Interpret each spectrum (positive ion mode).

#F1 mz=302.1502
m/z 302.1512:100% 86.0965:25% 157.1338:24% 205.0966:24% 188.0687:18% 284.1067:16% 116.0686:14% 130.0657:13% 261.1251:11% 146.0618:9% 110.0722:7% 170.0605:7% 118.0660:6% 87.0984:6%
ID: The ion is C16H20N3O3+. Class: Carboxylic acids and derivatives. Estimated probability 0.95. Retention 85 s.
Annotated peaks: m/z 302.1512 C16H20N3O3+ (precursor); m/z 261.1251 C14H17N2O3+ (loss of C2H3N); m/z 205.0966 C11H13N2O2+ (loss of C5H7NO); m/z 188.0687 C11H10NO2+; m/z 170.0605 C11H8NO+; m/z 130.0657 C9H8N+; m/z 118.0660 C8H8N+; m/z 86.0965 C5H12N+

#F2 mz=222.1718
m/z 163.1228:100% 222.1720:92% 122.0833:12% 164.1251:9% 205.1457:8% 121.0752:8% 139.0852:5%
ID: Ion C11H20N5+, likely [M+H]+ of C11H19N5; structure open. Class: Diazines. Estimated probability 0.99. Retention 88 s.
Annotated peaks: m/z 222.1720 C11H20N5+ (precursor); m/z 205.1457 C11H17N4+ (loss of NH3); m/z 163.1228 C10H15N2+ (loss of CH5N3); m/z 121.0752 C7H9N2+

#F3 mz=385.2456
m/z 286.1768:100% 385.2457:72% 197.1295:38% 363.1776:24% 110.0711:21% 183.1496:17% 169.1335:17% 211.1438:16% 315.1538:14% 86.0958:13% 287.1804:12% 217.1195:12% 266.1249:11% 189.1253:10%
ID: Ion C18H33N4O5+, likely [M+H]+ of C18H32N4O5; structure open. Class: Polypeptides. Estimated probability 0.97. Retention 100 s.
Ranked candidates for C18H32N4O5 [M+H]+: CC(C)CC(NC(=O)C1CCCN1C(=O)C(N)C(C)C)C(=O)NCC(=O)O (in silico) (0.15); CCC(C)C(NC(=O)C1CCCN1C(=O)C(N)C(C)C)C(=O)NCC(=O)O (in silico) (0.04); none of these (0.81)
Annotated peaks: m/z 385.2457 C18H33N4O5+ (precursor); m/z 286.1768 C13H24N3O4+ (loss of C5H9NO); m/z 217.1195 C9H17N2O4+; m/z 211.1438 C11H19N2O2+; m/z 197.1295 C10H17N2O2+; m/z 183.1496 C10H19N2O+; m/z 169.1335 C9H17N2O+; m/z 110.0711 C5H8N3+; m/z 86.0958 C5H12N+

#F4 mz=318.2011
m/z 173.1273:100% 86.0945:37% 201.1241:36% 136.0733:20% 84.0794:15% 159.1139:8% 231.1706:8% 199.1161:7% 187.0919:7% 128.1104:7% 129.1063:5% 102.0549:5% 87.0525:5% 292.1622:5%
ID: Ion C14H28N3O5+, likely [M+H]+ of C14H27N3O5; structure open. Class: Carboxylic acids and derivatives. Estimated probability 0.95. Retention 105 s.
Ranked candidates for C14H27N3O5 [M+H]+: Ser-Leu-Val, CC(C)CC(NC(=O)C(N)CO)C(=O)NC(C(=O)O)C(C)C (0.19); Ser-Ile-Val, CCC(C)C(NC(=O)C(N)CO)C(=O)NC(C(=O)O)C(C)C (0.11); none of these (0.70)
Annotated peaks: m/z 231.1706 C11H23N2O3+ (loss of C3H5NO2); m/z 201.1241 C9H17N2O3+; m/z 173.1273 C8H17N2O2+; m/z 159.1139 C7H15N2O2+; m/z 102.0549 C4H8NO2+; m/z 84.0794 C5H10N+

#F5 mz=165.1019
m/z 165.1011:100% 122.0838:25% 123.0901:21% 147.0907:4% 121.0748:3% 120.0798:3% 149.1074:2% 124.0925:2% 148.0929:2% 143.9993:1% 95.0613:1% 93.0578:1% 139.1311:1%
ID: Ion C9H13N2O+, likely [M+H]+ of C9H12N2O; structure open. Class: Diazines. Estimated probability 0.97. Retention 112 s.
Annotated peaks: m/z 165.1011 C9H13N2O+ (precursor); m/z 147.0907 C9H11N2+ (loss of H2O); m/z 123.0901 C7H11N2+ (loss of C2H2O); m/z 121.0748 C7H9N2+ (loss of C2H4O); m/z 120.0798 C8H10N+ (loss of CH3NO); m/z 95.0613 C5H7N2+ (loss of C4H6O)

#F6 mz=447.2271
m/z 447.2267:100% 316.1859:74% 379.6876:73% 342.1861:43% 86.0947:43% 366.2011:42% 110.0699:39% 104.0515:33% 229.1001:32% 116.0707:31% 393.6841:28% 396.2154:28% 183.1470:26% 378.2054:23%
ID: Ion C19H35N4O6S+, likely [M+H]+ of C19H34N4O6S; structure open. Estimated probability 0.98. Retention 120 s.
Annotated peaks: m/z 447.2267 C19H35N4O6S+ (precursor); m/z 378.2054 C16H32N3O5S+ (loss of C3H3NO); m/z 342.1861 C16H28N3O3S+; m/z 183.1470 C10H19N2O+; m/z 116.0707 C5H10NO2+; m/z 110.0699 C5H8N3+; m/z 104.0515 C4H10NS+; m/z 86.0947 C5H12N+

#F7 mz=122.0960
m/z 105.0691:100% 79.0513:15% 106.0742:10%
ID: The ion is C8H12N+. Class: Benzene and substituted derivatives. Estimated probability 1.00. Retention 314 s.
Annotated peaks: m/z 105.0691 C8H9+ (loss of NH3)

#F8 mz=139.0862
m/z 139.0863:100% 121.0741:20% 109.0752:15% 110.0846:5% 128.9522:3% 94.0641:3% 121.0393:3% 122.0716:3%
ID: Ion C7H11N2O+, likely [M+H]+ of C7H10N2O; structure open. Estimated probability 0.90. Retention 331 s.
Ranked candidates for C7H10N2O [M+H]+: 2-(3-methylpyrazin-2-yl)ethanol, Cc1nccnc1CCO (0.23); 2-(6-methylpyrazin-2-yl)ethanol, Cc1cncc(CCO)n1 (0.21); 2-(5-methylpyrazin-2-yl)ethanol, Cc1cnc(CCO)cn1 (0.05); 3-(2-methyl-1H-imidazol-5-yl)prop-2-en-1-ol, Cc1ncc(C=CCO)[nH]1 (0.03); none of these (0.48)
Annotated peaks: m/z 139.0863 C7H11N2O+ (precursor); m/z 121.0741 C7H9N2+ (loss of H2O); m/z 109.0752 C6H9N2+ (loss of CH2O); m/z 94.0641 C6H8N+ (loss of CH3NO)

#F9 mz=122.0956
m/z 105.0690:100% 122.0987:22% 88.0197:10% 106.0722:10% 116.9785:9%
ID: The ion is C8H12N+. Class: Benzene and substituted derivatives. Estimated probability 1.00. Retention 347 s.
Annotated peaks: m/z 105.0690 C8H9+ (loss of NH3)

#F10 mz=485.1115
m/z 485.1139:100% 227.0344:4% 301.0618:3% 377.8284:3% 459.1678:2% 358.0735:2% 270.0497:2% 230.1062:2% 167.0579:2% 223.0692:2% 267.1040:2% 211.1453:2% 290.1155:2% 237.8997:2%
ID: The ion is C23H21F3N2NaO3S+. Another ion of the same compound would help confirm this. Estimated probability 0.97. Retention 356 s.

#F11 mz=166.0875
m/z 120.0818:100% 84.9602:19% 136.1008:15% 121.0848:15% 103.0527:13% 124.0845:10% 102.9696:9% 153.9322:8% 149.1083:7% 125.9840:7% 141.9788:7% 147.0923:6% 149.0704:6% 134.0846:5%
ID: Ion C9H12NO2+, likely [M+H]+ of C9H11NO2; structure open. Estimated probability 0.93. Retention 370 s.
Annotated peaks: m/z 120.0818 C8H10N+ (loss of CH2O2); m/z 103.0527 C8H7+ (loss of CH5NO2)

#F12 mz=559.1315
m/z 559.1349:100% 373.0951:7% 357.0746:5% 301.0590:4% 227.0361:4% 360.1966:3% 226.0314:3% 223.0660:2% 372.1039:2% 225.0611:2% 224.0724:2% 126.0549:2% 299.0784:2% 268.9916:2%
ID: No annotation. Retention 403 s.

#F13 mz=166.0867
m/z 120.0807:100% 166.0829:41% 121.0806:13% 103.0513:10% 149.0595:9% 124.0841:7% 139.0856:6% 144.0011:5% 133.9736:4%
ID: The ion is C9H12NO2+. Estimated probability 1.00. Retention 409 s.
Ranked candidates: Cinnamic acid, O=C(O)C=Cc1ccccc1 as [M+NH4]+ (0.30); Phenylalanine, NC(Cc1ccccc1)C(=O)O as [M+H]+ (0.10); none of these (0.60)
Annotated peaks: m/z 149.0595 C9H9O2+ (loss of NH3); m/z 120.0807 C8H10N+ (loss of CH2O2)

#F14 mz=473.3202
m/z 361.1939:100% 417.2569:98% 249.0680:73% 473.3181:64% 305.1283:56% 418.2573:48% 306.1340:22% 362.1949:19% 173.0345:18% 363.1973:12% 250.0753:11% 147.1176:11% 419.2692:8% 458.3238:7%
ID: Ion C29H46O3P+, likely [M+H]+ of C29H45O3P; structure open. Class: Benzene and substituted derivatives. Estimated probability 0.90. Retention 457 s.
Ranked candidates for C29H45O3P [M+H]+: CC(C)(C)c1ccc(OP(C)(=O)Oc2ccc(C(C)(C)C)cc2C(C)(C)C)c(C(C)(C)C)c1 (0.25); bis(2,4-ditert-butylphenyl) methyl phosphite, COP(Oc1ccc(C(C)(C)C)cc1C(C)(C)C)Oc1ccc(C(C)(C)C)cc1C(C)(C)C (0.14); Cc1cc(C(C)(C)C)c(OP(O)Oc2ccc(C(C)(C)C)cc2C(C)(C)C)c(C(C)(C)C)c1 (0.11); none of these (0.50)
Annotated peaks: m/z 473.3181 C29H46O3P+ (precursor); m/z 419.2692 C25H40O3P+ (loss of C4H6); m/z 417.2569 C25H38O3P+ (loss of C4H8); m/z 361.1939 C21H30O3P+; m/z 305.1283 C17H22O3P+; m/z 173.0345 C7H10O3P+; m/z 147.1176 C11H15+

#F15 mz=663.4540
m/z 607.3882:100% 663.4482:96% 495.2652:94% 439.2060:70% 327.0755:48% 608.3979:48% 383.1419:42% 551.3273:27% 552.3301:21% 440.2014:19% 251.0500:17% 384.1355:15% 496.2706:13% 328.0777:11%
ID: Formula C42H63O4P, ion [M+H]+. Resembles Tris(2,4-di-tert-butylphenyl)phosphate (CC(C)(C)c1ccc(OP(=O)(Oc2ccc(C(C)(C)C)cc2C(C)(C)C)Oc2ccc(C(C)(C)C)cc2C(C)(C)C)c(C(C)(C)C)c1) but not peak for peak; possibly an isomer. Compound class: Organic acids and derivatives / Organic phosphoric acids and derivatives. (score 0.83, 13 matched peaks). Retention 573 s.
Annotated peaks: m/z 663.4482 C42H64O4P+ (precursor); m/z 607.3882 C38H56O4P+ (loss of C4H8); m/z 551.3273 C34H48O4P+; m/z 495.2652 C30H40O4P+; m/z 439.2060 C26H32O4P+; m/z 383.1419 C22H24O4P+; m/z 327.0755 C18H16O4P+

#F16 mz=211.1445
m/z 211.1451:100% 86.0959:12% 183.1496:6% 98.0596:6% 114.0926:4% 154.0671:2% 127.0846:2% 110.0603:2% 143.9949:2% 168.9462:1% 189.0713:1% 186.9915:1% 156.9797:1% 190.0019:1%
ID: The ion is C11H19N2O2+. Class: Carboxylic acids and derivatives. Estimated probability 0.96. Retention 614 s.
Annotated peaks: m/z 211.1451 C11H19N2O2+ (precursor); m/z 183.1496 C10H19N2O+ (loss of CO); m/z 127.0846 C6H11N2O+ (loss of C5H8O); m/z 114.0926 C6H12NO+ (loss of C5H7NO); m/z 110.0603 C6H8NO+; m/z 98.0596 C5H8NO+; m/z 86.0959 C5H12N+

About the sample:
Sample origin: Escherichia coli
Acquired on: maXis 4G
Study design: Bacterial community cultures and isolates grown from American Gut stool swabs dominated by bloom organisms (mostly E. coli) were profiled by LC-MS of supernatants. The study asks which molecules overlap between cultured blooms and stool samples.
Material: culture supernatant
Medium: tryptic soy broth
Extract: solid-phase extraction, methanol eluate
Study: AMG Bloom Attack
Repository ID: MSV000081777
